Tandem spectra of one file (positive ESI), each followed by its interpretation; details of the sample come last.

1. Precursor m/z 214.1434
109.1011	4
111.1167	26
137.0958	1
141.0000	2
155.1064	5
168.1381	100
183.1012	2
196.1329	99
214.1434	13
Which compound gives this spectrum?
C11H20NO3+; most likely C11H19NO3 as [M+H]+. No structure assigned. (p = 0.96). Retention time: 1.8 min.
Assigned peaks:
m/z 109.1011 C8H13+
m/z 111.1167 C8H15+
m/z 155.1064 C9H15O2+ (C2H5NO lost)
m/z 168.1381 C10H18NO+ (CH2O2 lost)
m/z 196.1329 C11H18NO2+ (H2O lost)
m/z 214.1434 precursor
Structure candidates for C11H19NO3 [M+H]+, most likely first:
0.10 CNC(=O)C1CCC(C)(C(=O)O)C1(C)C
0.04 CNC(=O)C1(C)CCC(C(=O)O)C1(C)C
0.86 something else

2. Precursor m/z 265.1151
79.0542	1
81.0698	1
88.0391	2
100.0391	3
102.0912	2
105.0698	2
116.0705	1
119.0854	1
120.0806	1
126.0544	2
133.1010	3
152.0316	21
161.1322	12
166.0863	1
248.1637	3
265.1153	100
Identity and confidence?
Ion formula C11H18N2NaO4+; adduct and structure open. This ion alone may not settle the call. (p = 0.90). Retention time: 1.9 min.
Assigned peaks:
m/z 79.0542 C6H7+
m/z 81.0698 C6H9+
m/z 88.0391 C3H6NO2+
m/z 100.0391 C4H6NO2+
m/z 102.0912 C5H12NO+
m/z 105.0698 C8H9+
m/z 116.0705 C5H10NO2+
m/z 119.0854 C9H11+
m/z 120.0806 C8H10N+
m/z 126.0544 C6H8NO2+
m/z 133.1010 C10H13+
m/z 152.0316 C5H7NNaO3+
m/z 166.0863 C9H12NO2+ (C2H6NNaO2 lost)
m/z 265.1153 precursor

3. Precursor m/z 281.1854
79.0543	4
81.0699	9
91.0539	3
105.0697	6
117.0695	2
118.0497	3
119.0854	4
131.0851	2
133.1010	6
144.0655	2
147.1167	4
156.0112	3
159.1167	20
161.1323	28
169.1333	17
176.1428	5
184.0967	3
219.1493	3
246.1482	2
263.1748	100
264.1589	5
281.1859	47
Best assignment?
Ion formula C15H25N2O3+; adduct and structure open. (p = 0.95). Retention time: 2.0 min.
Assigned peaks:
m/z 81.0699 C6H9+
m/z 105.0697 C8H9+
m/z 119.0854 C9H11+
m/z 133.1010 C10H13+
m/z 159.1167 C12H15+
m/z 161.1323 C12H17+
m/z 169.1333 C9H17N2O+
m/z 176.1428 C12H18N+
m/z 263.1748 C15H23N2O2+ (H2O lost)
m/z 264.1589 C15H22NO3+ (NH3 lost)
m/z 281.1859 precursor

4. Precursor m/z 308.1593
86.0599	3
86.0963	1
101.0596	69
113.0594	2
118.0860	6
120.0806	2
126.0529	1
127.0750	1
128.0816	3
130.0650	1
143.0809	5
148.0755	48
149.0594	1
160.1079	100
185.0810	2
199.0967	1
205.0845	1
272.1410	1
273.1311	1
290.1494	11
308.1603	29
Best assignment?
Best ion formula, uncertain: C15H22N3O4+. (p = 0.65). Retention time: 2.1 min.
Assigned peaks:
m/z 101.0596 C5H9O2+
m/z 118.0860 C5H12NO2+
m/z 143.0809 C6H11N2O2+
m/z 148.0755 C9H10NO+
m/z 160.1079 C6H14N3O2+
m/z 290.1494 C15H20N3O3+ (H2O lost)
m/z 308.1603 precursor

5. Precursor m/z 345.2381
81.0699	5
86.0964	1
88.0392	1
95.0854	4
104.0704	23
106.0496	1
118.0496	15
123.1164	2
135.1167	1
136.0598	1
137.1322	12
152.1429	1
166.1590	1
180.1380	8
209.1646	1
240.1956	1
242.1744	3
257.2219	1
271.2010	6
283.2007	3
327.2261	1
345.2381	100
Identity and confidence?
Best ion formula, uncertain: C17H33N2O5+. (p = 0.81). Retention time: 2.1 min.
Assigned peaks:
m/z 81.0699 C6H9+
m/z 88.0392 C3H6NO2+
m/z 95.0854 C7H11+
m/z 104.0704 C4H10NO2+
m/z 106.0496 C3H8NO3+
m/z 118.0496 C4H8NO3+
m/z 123.1164 C9H15+
m/z 135.1167 C10H15+
m/z 137.1322 C10H17+
m/z 166.1590 C11H20N+
m/z 180.1380 C11H18NO+
m/z 209.1646 C12H21N2O+
m/z 240.1956 C14H26NO2+
m/z 242.1744 C13H24NO3+
m/z 271.2010 C14H27N2O3+ (C3H6O2 lost)
m/z 283.2007 C15H27N2O3+ (C2H6O2 lost)
m/z 345.2381 precursor

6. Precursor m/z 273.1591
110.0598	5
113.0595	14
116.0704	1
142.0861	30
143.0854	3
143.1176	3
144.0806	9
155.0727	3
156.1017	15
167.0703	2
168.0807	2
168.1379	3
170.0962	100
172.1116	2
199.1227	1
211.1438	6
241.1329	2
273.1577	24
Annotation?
C16H21N2O2+; most likely C16H20N2O2 as [M+H]+. No structure assigned. (p = 0.98). Retention time: 2.2 min.
Assigned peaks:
m/z 110.0598 C6H8NO+
m/z 113.0595 C6H9O2+
m/z 142.0861 C7H12NO2+
m/z 144.0806 C10H10N+
m/z 156.1017 C8H14NO2+
m/z 170.0962 C12H12N+
m/z 273.1577 precursor
Structure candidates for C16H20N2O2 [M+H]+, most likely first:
0.11 COC(=O)CCN1CCCC1c1cc2ccccc2[nH]1 (in silico)
0.89 something else

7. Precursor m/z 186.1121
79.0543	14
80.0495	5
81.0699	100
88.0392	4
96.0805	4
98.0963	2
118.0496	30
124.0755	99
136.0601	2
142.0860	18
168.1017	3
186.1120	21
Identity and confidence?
Ion formula C9H16NO3+; adduct and structure open. (p = 0.99). Retention time: 2.3 min.
Assigned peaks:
m/z 79.0543 C6H7+
m/z 80.0495 C5H6N+
m/z 81.0699 C6H9+
m/z 118.0496 C4H8NO3+ (C5H8 lost)
m/z 124.0755 C7H10NO+ (C2H6O2 lost)
m/z 142.0860 C7H12NO2+ (C2H4O lost)
m/z 186.1120 precursor

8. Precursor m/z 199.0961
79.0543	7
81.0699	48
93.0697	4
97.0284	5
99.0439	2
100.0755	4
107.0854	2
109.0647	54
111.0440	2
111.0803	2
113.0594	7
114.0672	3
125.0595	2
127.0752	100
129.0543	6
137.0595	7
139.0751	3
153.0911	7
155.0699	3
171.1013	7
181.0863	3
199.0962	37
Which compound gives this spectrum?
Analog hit: 3,4-dimethoxy-5-hydroxybenzaldehyde | COC(=CO)C(=CCC=O)OC | [M+H]+ | delta +26.0157 | +C2H2. So [M+H]+ of C10H14O4. The formula is firmer than the structure. Retention time: 2.3 min.
Assigned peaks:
m/z 81.0699 C6H9+
m/z 99.0439 C5H7O2+
m/z 109.0647 C7H9O+ (C3H6O3 lost)
m/z 111.0440 C6H7O2+ (C4H8O2 lost)
m/z 113.0594 C6H9O2+ (C4H6O2 lost)
m/z 125.0595 C7H9O2+ (C3H6O2 lost)
m/z 127.0752 C7H11O2+ (C3H4O2 lost)
m/z 137.0595 C8H9O2+ (C2H6O2 lost)
m/z 139.0751 C8H11O2+ (C2H4O2 lost)
m/z 155.0699 C8H11O3+ (C2H4O lost)
m/z 181.0863 C10H13O3+ (H2O lost)
m/z 199.0962 precursor

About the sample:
Sample origin: Homo sapiens
MS platform: Q Exactive
Preparation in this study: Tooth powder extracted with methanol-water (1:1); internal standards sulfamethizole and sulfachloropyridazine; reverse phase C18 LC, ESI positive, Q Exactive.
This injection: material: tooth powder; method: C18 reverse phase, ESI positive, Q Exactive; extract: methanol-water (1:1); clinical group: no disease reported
Dataset: phase2 1000 teeth
